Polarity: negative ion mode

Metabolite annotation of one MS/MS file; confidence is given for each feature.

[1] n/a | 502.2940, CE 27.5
78.9591 / 8% <O3P->;
168.0433 / 2%;
224.0692 / 1%;
242.0801 / 3%;
277.2174 / 100% <C18H29O2->;
278.2207 / 7%;
502.2941 / 5% <C25H45NO7P- (precursor)>
C25H45NO7P-; most likely C25H46NO7P as [M-H]-. No structure assigned. Class: Glycerophospholipids.
Possible structures for C25H46NO7P [M-H]- (probability): CCC=CCC=CCC=CCCCCCCCC(=O)OCC(O)COP(=O)(O)OCCN(C)C: 43%; other: 57%

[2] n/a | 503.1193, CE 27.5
59.0138 / 12% <C2H3O2->;
99.0453 / 9% <C5H7O2->;
109.0296 / 62% <C6H5O2->;
135.0453 / 28% <C8H7O2->;
145.0296 / 25% <C9H5O2->;
161.0247 / 18% <C9H5O3->;
161.0607 / 19% <C10H9O2->;
179.0352 / 27% <C9H7O4->;
187.0401 / 10% <C11H7O3->;
243.0661 / 12% <C14H11O4->;
281.0455 / 28% <C16H9O5->;
297.0768 / 22% <C17H13O5->;
341.0663 / 100% <C18H13O7- (loss of C6H10O5)>;
503.1175 / 10% <C24H23O12- (precursor)>
C24H23O12-; most likely C24H24O12 as [M-H]-. No structure assigned.

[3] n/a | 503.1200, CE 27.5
57.0345 / 34% <C3H5O->;
59.0138 / 73% <C2H3O2->;
71.0139 / 33% <C3H3O2->;
99.0453 / 47% <C5H7O2->;
101.0246 / 32% <C4H5O3->;
135.0454 / 87% <C8H7O2->;
147.0456 / 35% <C9H7O2->;
161.0245 / 71% <C9H5O3->;
175.0400 / 57% <C10H7O3->;
179.0353 / 64% <C9H7O4->;
255.0665 / 51% <C15H11O4->;
295.0615 / 76% <C17H11O5->;
297.0772 / 100% <C17H13O5->;
359.1718 / 28%
C24H23O12-; most likely C24H24O12 as [M-H]-. No structure assigned.

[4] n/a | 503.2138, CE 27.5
57.0345 / 43% <C3H5O->;
59.0138 / 74% <C2H3O2->;
71.0138 / 28% <C3H3O2->;
89.0245 / 28% <C3H5O3->;
99.0452 / 55% <C5H7O2->;
101.0244 / 32% <C4H5O3->;
125.0246 / 30% <C6H5O3->;
133.0296 / 15% <C8H5O2->;
135.0453 / 100% <C8H7O2->;
161.0246 / 51% <C9H5O3->;
179.0350 / 84% <C9H7O4->;
323.0775 / 33%;
341.1603 / 29% <C17H25O7- (loss of C6H10O5)>;
359.1712 / 60% <C17H27O8- (loss of C6H8O4)>
Best ion formula, uncertain: C23H35O12-.

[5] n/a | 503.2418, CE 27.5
78.9591 / 46% <O3P->;
96.9697 / 2%;
150.9802 / 1%;
152.9960 / 63% <C3H6O5P->;
171.0066 / 18% <C3H8O6P->;
227.0322 / 2%;
231.2118 / 35% <C17H27->;
232.2150 / 2%;
245.0432 / 100% <C6H14O8P->;
246.0464 / 3%;
275.2018 / 40% <C18H27O2->;
276.2054 / 3%;
339.0471 / 1%;
503.2422 / 19% <C24H40O9P- (precursor)>
[M-H]- of LPG 18:4, C24H41O9P (rule-based lipid annotation). The chain is known only by its carbons and double bonds.

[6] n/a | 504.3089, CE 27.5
78.9591 / 7% <O3P->;
152.9959 / 2%;
168.0433 / 2%;
224.0695 / 1%;
242.0801 / 2%;
277.2176 / 4% <C18H29O2->;
279.2331 / 100% <C18H31O2->;
280.2365 / 8%;
504.3099 / 6% <C25H47NO7P- (precursor)>
C25H47NO7P-; most likely C25H48NO7P as [M-H]-. No structure assigned. Class: Glycerophospholipids.
Possible structures for C25H48NO7P [M-H]- (probability): CCCCCC=CCC=CCCCCCCCC(=O)OCC(O)COP(=O)(O)OCCN(C)C (in silico): 13%; CCCCCC=CCC=CCCCCCCCC(=O)OC(CO)COP(=O)(O)OCCN(C)C: 13%; other: 74%

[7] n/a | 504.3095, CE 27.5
78.9591 / 22% <O3P->;
152.9958 / 3%;
168.0434 / 3%;
224.0695 / 9% <C7H15NO5P->;
242.0798 / 2%;
277.2172 / 2%;
279.2333 / 100% <C18H31O2->;
280.2368 / 7%;
504.3106 / 19% <C25H47NO7P- (precursor)>
C25H47NO7P-; most likely C25H48NO7P as [M-H]-. No structure assigned. Class: Glycerophospholipids.
Possible structures for C25H48NO7P [M-H]- (probability): CCCCCC=CCC=CCCCCCCCC(=O)OCC(O)COP(=O)(O)OCCN(C)C (in silico): 13%; CCCCCC=CCC=CCCCCCCCC(=O)OC(CO)COP(=O)(O)OCCN(C)C: 13%; other: 74%

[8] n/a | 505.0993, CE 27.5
57.0346 / 7% <C3H5O->;
59.0139 / 13% <C2H3O2->;
61.9883 / 9%;
71.0139 / 8% <C3H3O2->;
161.0245 / 12% <C9H5O3->;
209.0609 / 44% <C14H9O2->;
219.0454 / 12%;
227.0711 / 12% <C14H11O3->;
236.0479 / 23% <C15H8O3-•>;
237.0558 / 80% <C15H9O3->;
255.0667 / 13% <C15H11O4->;
281.0459 / 16% <C16H9O5->;
299.0560 / 15% <C16H11O6->;
343.0460 / 100% <C17H11O8- (loss of C6H10O5)>
C23H21O13-; most likely C23H22O13 as [M-H]-. No structure assigned.

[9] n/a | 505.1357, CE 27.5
93.0346 / 5% <C6H5O->;
108.0219 / 10%;
109.0297 / 19% <C6H5O2->;
122.0373 / 4%;
135.0455 / 13% <C8H7O2->;
179.0351 / 7% <C9H7O4->;
226.0637 / 14% <C14H10O3-•>;
227.0715 / 27% <C14H11O3->;
253.0873 / 8% <C16H13O3->;
255.1028 / 100% <C16H15O3->;
256.1065 / 6%;
299.0928 / 5% <C17H15O5->;
343.0824 / 5% <C18H15O7- (loss of C6H10O5)>;
505.1356 / 37% <C24H25O12- (precursor)>
C24H25O12-; most likely C24H26O12 as [M-H]-. No structure assigned.

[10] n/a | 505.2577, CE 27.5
59.0138 / 1%;
78.9591 / 13% <O3P->;
152.9961 / 19% <C3H6O5P->;
171.0061 / 2%;
227.0325 / 3%;
245.0430 / 2%;
277.2174 / 100% <C18H29O2->;
278.2209 / 6%;
280.2362 / 2%;
505.2577 / 27% <C24H42O9P- (precursor)>
Fragments are those of a lysophosphatidylglycerol. Mass fits LPG 18:3, C24H43O9P, as [M-H]-. Double-bond position and branching are not determined.

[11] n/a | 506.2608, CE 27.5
59.0138 / 20% <C2H3O2->;
61.9884 / 9%;
71.0138 / 16% <C3H3O2->;
74.0248 / 100% <C2H4NO2->;
85.0296 / 4%;
89.0244 / 9% <C3H5O3->;
101.0244 / 9% <C4H5O3->;
113.0247 / 5% <C5H5O3->;
116.9287 / 4%;
118.0507 / 7% <C4H8NO3->;
212.1654 / 6% <C12H22NO2->;
462.2343 / 61% <C21H36NO10- (loss of C2H4O)>;
463.2380 / 5%;
506.2609 / 82% <C23H40NO11- (precursor)>
Best ion formula, uncertain: C23H40NO11-.

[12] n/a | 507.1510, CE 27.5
59.0139 / 100% <C2H3O2->;
71.0139 / 70% <C3H3O2->;
89.0245 / 80% <C3H5O3->;
93.0347 / 38% <C6H5O->;
101.0245 / 37% <C4H5O3->;
111.0089 / 59% <C5H3O3->;
113.0246 / 25% <C5H5O3->;
119.0351 / 31% <C4H7O4->;
171.0816 / 39% <C12H11O->;
195.0816 / 35% <C14H11O->;
197.0972 / 21% <C14H13O->;
239.1078 / 34% <C16H15O2->;
283.0978 / 55% <C17H15O4->;
346.2388 / 49%
C24H27O12-; most likely C24H28O12 as [M-H]-. No structure assigned.

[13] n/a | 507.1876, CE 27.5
146.0372 / 9%;
160.0529 / 9%;
161.0609 / 29% <C10H9O2->;
163.0766 / 47% <C10H11O2->;
173.0609 / 56% <C11H9O2->;
190.0634 / 10% <C11H10O3-•>;
191.0716 / 58% <C11H11O3->;
282.0902 / 8%;
285.1127 / 7%;
297.1136 / 15% <C18H17O4->;
315.1240 / 30% <C18H19O5- (loss of C7H12O6)>;
327.1238 / 36% <C19H19O5- (loss of C6H12O6)>;
345.1342 / 100% <C19H21O6- (loss of C6H10O5)>;
507.1874 / 45% <C25H31O11- (precursor)>
C25H31O11-; most likely C25H32O11 as [M-H]-. No structure assigned.

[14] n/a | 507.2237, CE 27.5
59.0138 / 34% <C2H3O2->;
71.0138 / 24% <C3H3O2->;
89.0245 / 29% <C3H5O3->;
101.0244 / 17% <C4H5O3->;
113.0246 / 11% <C5H5O3->;
119.0352 / 16% <C4H7O4->;
179.0562 / 16% <C6H11O6->;
213.1284 / 27% <C15H17O->;
257.1915 / 14% <C18H25O->;
283.1706 / 17% <C19H23O2->;
327.1604 / 62% <C20H23O4- (loss of C6H12O6)>;
345.1707 / 100% <C20H25O5- (loss of C6H10O5)>;
387.1811 / 17% <C22H27O6- (loss of C4H8O4)>;
507.2235 / 78% <C26H35O10- (precursor)>
C26H35O10-; most likely C26H36O10 as [M-H]-. No structure assigned.

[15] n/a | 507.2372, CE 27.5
59.0137 / 7% <C2H3O2->;
61.9884 / 9%;
97.0293 / 6% <C5H5O2->;
202.2093 / 5%;
279.0009 / 4%;
291.1965 / 12% <C18H27O3->;
309.2079 / 100% <C18H29O4- (loss of C6H11ClO5)>;
310.2112 / 6%;
382.1538 / 4%
C24H40ClO9-; most likely C24H40O9 as [M+Cl]-. No structure assigned.

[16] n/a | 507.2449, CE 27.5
59.0138 / 79% <C2H3O2->;
71.0139 / 100% <C3H3O2->;
73.0295 / 18% <C3H5O2->;
85.0295 / 30% <C4H5O2->;
89.0245 / 76% <C3H5O3->;
101.0245 / 73% <C4H5O3->;
113.0246 / 41% <C5H5O3->;
119.0351 / 34% <C4H7O4->;
143.0358 / 10% <C6H7O4->;
161.0456 / 32% <C6H9O5->;
179.0562 / 59% <C6H11O6->;
221.0663 / 18% <C8H13O7->;
345.1929 / 10% <C17H29O7- (loss of C6H10O5)>;
507.2451 / 70% <C23H39O12- (precursor)>
C23H39O12-; most likely C21H36O10 as [M+CH3COO]-. No structure assigned. Class: Prenol lipids.

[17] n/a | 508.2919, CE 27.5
69.0650 / 2%;
71.0138 / 1%;
93.0347 / 1%;
108.0218 / 17% <C6H4O2-•>;
121.0296 / 10% <C7H5O2->;
122.0378 / 2%;
260.1654 / 3%;
287.2029 / 2%;
302.2128 / 4%;
326.2125 / 5% <C21H28NO2- (loss of C6H14O6)>;
328.2283 / 16% <C21H30NO2- (loss of C6H12O6)>;
345.2310 / 11% <C21H31NO3-•>;
346.2386 / 100% <C21H32NO3- (loss of C6H10O5)>;
347.2419 / 8%
C27H42NO8-; most likely C27H43NO8 as [M-H]-. No structure assigned.

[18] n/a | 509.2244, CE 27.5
57.0345 / 100% <C3H5O->;
59.0139 / 94% <C2H3O2->;
71.0139 / 47% <C3H3O2->;
73.0296 / 31% <C3H5O2->;
89.0246 / 35% <C3H5O3->;
99.0453 / 78% <C5H7O2->;
101.0246 / 58% <C4H5O3->;
113.0247 / 27% <C5H5O3->;
123.0453 / 15% <C7H7O2->;
125.0246 / 33% <C6H5O3->;
179.0562 / 21% <C6H11O6->;
347.1720 / 28% <C16H27O8- (loss of C6H10O5)>;
365.1820 / 39% <C16H29O9- (loss of C6H8O4)>;
509.2243 / 37% <C22H37O13- (precursor)>
C22H37O13-; most likely C22H38O13 as [M-H]-. No structure assigned.

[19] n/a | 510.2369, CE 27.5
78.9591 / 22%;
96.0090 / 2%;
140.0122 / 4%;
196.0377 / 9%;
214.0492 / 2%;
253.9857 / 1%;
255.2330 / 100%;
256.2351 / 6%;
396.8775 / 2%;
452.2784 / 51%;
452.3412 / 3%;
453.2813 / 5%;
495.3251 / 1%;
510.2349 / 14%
Unknown.

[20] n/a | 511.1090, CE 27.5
59.0138 / 15% <C2H3O2->;
71.0139 / 8% <C3H3O2->;
81.0347 / 9% <C5H5O->;
89.0246 / 9% <C3H5O3->;
96.0092 / 10%;
99.0452 / 10% <C5H7O2->;
125.0246 / 36% <C6H5O3->;
133.0297 / 28% <C8H5O2->;
135.0452 / 28% <C8H7O2->;
161.0246 / 100% <C9H5O3->;
179.0350 / 27% <C9H7O4->;
227.1408 / 12%;
305.0875 / 10%;
341.0880 / 30% <C15H17O9- (loss of C7H6O5)>
C22H23O14-; most likely C22H24O14 as [M-H]-. No structure assigned.

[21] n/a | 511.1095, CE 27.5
59.0138 / 28% <C2H3O2->;
61.9883 / 13%;
71.0140 / 20% <C3H3O2->;
81.0347 / 17% <C5H5O->;
89.0245 / 18% <C3H5O3->;
99.0453 / 18% <C5H7O2->;
101.0245 / 17% <C4H5O3->;
114.0562 / 16%;
125.0245 / 51% <C6H5O3->;
133.0298 / 26% <C8H5O2->;
135.0453 / 24% <C8H7O2->;
161.0245 / 100% <C9H5O3->;
179.0350 / 27% <C9H7O4->;
341.0874 / 30%
Composition C22H23O14-; not identified further.

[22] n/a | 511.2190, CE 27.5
57.0345 / 77% <C3H5O->;
59.0138 / 100% <C2H3O2->;
71.0139 / 28% <C3H3O2->;
73.0294 / 7% <C3H5O2->;
85.0296 / 8% <C4H5O2->;
99.0453 / 83% <C5H7O2->;
101.0245 / 21% <C4H5O3->;
113.0247 / 7% <C5H5O3->;
125.0246 / 38% <C6H5O3->;
161.0458 / 13% <C6H9O5->;
175.0766 / 14% <C11H11O2->;
190.1001 / 9%;
203.0565 / 7% <C8H11O6->;
205.1235 / 24% <C13H17O2->
C25H35O11-; most likely C25H36O11 as [M-H]-. No structure assigned.
Possible structures for C25H36O11 [M-H]- (probability): CC(C)=CCc1cc(CCOC2OC(COC(=O)CC(C)(O)CC(=O)O)C(O)C(O)C2O)ccc1O (in silico): 20%; other: 80%

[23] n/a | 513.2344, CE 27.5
57.0345 / 100% <C3H5O->;
59.0138 / 61% <C2H3O2->;
71.0139 / 31% <C3H3O2->;
73.0295 / 26% <C3H5O2->;
83.0139 / 10% <C4H3O2->;
89.0246 / 11% <C3H5O3->;
99.0453 / 79% <C5H7O2->;
101.0245 / 48% <C4H5O3->;
113.0246 / 18% <C5H5O3->;
119.0352 / 7% <C4H7O4->;
123.0454 / 22% <C7H7O2->;
125.0246 / 31% <C6H5O3->;
143.0349 / 5% <C6H7O4->;
161.0456 / 9% <C6H9O5->
C25H37O11-; most likely C25H38O11 as [M-H]-. No structure assigned.
Possible structures for C25H38O11 [M-H]- (probability): CC1=CC(=O)CC(C)(C)C1C=CC(C)OC1OC(COC(=O)CC(C)(O)CC(=O)O)C(O)C(O)C1O (in silico): 6%; CC1=CC(=O)CC(C)(C)C1C=CC(C)OC1OC(CO)C(O)C(OC(=O)CC(C)(O)CC(=O)O)C1O (in silico): 5%; other: 89%

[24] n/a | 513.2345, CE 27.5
57.0345 / 92% <C3H5O->;
59.0138 / 93% <C2H3O2->;
71.0138 / 22% <C3H3O2->;
73.0294 / 6% <C3H5O2->;
83.0141 / 4%;
85.0299 / 8% <C4H5O2->;
99.0453 / 100% <C5H7O2->;
101.0245 / 25% <C4H5O3->;
113.0244 / 8% <C5H5O3->;
125.0246 / 44% <C6H5O3->;
161.0455 / 16% <C6H9O5->;
192.1156 / 6%;
203.0561 / 6% <C8H11O6->;
207.1391 / 45% <C13H19O2->
C25H37O11-; most likely C25H38O11 as [M-H]-. No structure assigned.
Possible structures for C25H38O11 [M-H]- (probability): CC1=CC(=O)CC(C)(C)C1C=CC(C)OC1OC(COC(=O)CC(C)(O)CC(=O)O)C(O)C(O)C1O (in silico): 6%; CC1=CC(=O)CC(C)(C)C1C=CC(C)OC1OC(CO)C(O)C(OC(=O)CC(C)(O)CC(=O)O)C1O (in silico): 5%; other: 89%

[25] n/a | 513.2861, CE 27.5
59.0138 / 1%;
69.0347 / 1%;
133.0297 / 6% <C8H5O2->;
134.0374 / 1%;
135.0455 / 7% <C8H7O2->;
159.0451 / 2%;
161.0246 / 10% <C9H5O3->;
161.0610 / 6% <C10H9O2->;
179.0348 / 4%;
235.0611 / 40% <C12H11O5->;
236.0641 / 2%;
277.2174 / 100% <C18H29O2->;
278.2213 / 7%;
513.2861 / 46% <C30H41O7- (precursor)>
Composition C30H41O7-; not identified further. Class: Glycerolipids.

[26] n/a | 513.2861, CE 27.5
69.0344 / 4% <C4H5O->;
121.0296 / 3% <C7H5O2->;
133.0296 / 36% <C8H5O2->;
135.0454 / 49% <C8H7O2->;
137.0245 / 5% <C7H5O3->;
159.0451 / 3% <C10H7O2->;
161.0246 / 70% <C9H5O3->;
161.0606 / 11% <C10H9O2->;
162.0279 / 3%;
179.0351 / 9% <C9H7O4->;
235.0611 / 21% <C12H11O5->;
253.0707 / 4%;
277.2174 / 32% <C18H29O2->;
513.2859 / 100% <C30H41O7- (precursor)>
Composition C30H41O7-; not identified further. Class: Glycerolipids.

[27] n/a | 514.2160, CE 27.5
74.0248 / 12% <C2H4NO2->;
102.0562 / 19% <C4H8NO2->;
113.0723 / 18% <C5H9N2O->;
124.0406 / 11% <C6H6NO2->;
127.0516 / 8% <C5H7N2O2->;
128.0356 / 100% <C5H6NO3->;
146.0462 / 27% <C5H8NO4->;
167.0467 / 19% <C7H7N2O3->;
255.1466 / 8% <C11H19N4O3->;
266.1151 / 15% <C12H16N3O4->;
341.1466 / 32%;
385.1724 / 14%;
470.1895 / 35% <C19H28N5O9- (loss of C2H4O)>;
514.2156 / 54% <C21H32N5O10- (precursor)>
C21H32N5O10-; most likely C21H33N5O10 as [M-H]-. No structure assigned.

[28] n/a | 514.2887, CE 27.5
74.0259 / 17% <C2H4NO2->;
129.1035 / 12% <C6H13N2O->;
143.1190 / 13% <C7H15N2O->;
153.1034 / 5% <C8H13N2O->;
168.1145 / 11% <C8H14N3O->;
183.1142 / 5% <C9H15N2O2->;
186.1249 / 8% <C8H16N3O2->;
210.1249 / 27% <C10H16N3O2->;
214.1563 / 17% <C10H20N3O2->;
228.1355 / 14% <C10H18N3O3->;
327.2403 / 7% <C16H31N4O3- (loss of C7H9NO5)>;
470.2621 / 100% <C21H36N5O7- (loss of C2H4O)>;
471.2649 / 10%;
514.2878 / 14% <C23H40N5O8- (precursor)>
C23H40N5O8-; most likely C23H41N5O8 as [M-H]-. No structure assigned.

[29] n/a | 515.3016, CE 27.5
61.9883 / 2%;
69.0345 / 2%;
133.0295 / 4%;
135.0454 / 6% <C8H7O2->;
137.0246 / 2%;
161.0244 / 8% <C9H5O3->;
161.0610 / 6% <C10H9O2->;
179.0352 / 4%;
235.0613 / 29% <C12H11O5->;
279.2332 / 100% <C18H31O2->;
280.2356 / 7%;
405.1079 / 2%;
407.1018 / 3%;
515.3020 / 41% <C30H43O7- (precursor)>
Composition C30H43O7-; not identified further. Class: Glycerolipids.

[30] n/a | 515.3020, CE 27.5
69.0344 / 3% <C4H5O->;
105.0346 / 3% <C7H5O->;
121.0297 / 3% <C7H5O2->;
133.0297 / 30% <C8H5O2->;
134.0374 / 4%;
135.0454 / 37% <C8H7O2->;
137.0243 / 4% <C7H5O3->;
161.0247 / 45% <C9H5O3->;
161.0608 / 9% <C10H9O2->;
179.0347 / 4% <C9H7O4->;
235.0602 / 11%;
253.0721 / 4% <C12H13O6->;
279.2325 / 32%;
515.3016 / 100% <C30H43O7- (precursor)>
Composition C30H43O7-; not identified further. Class: Glycerolipids.
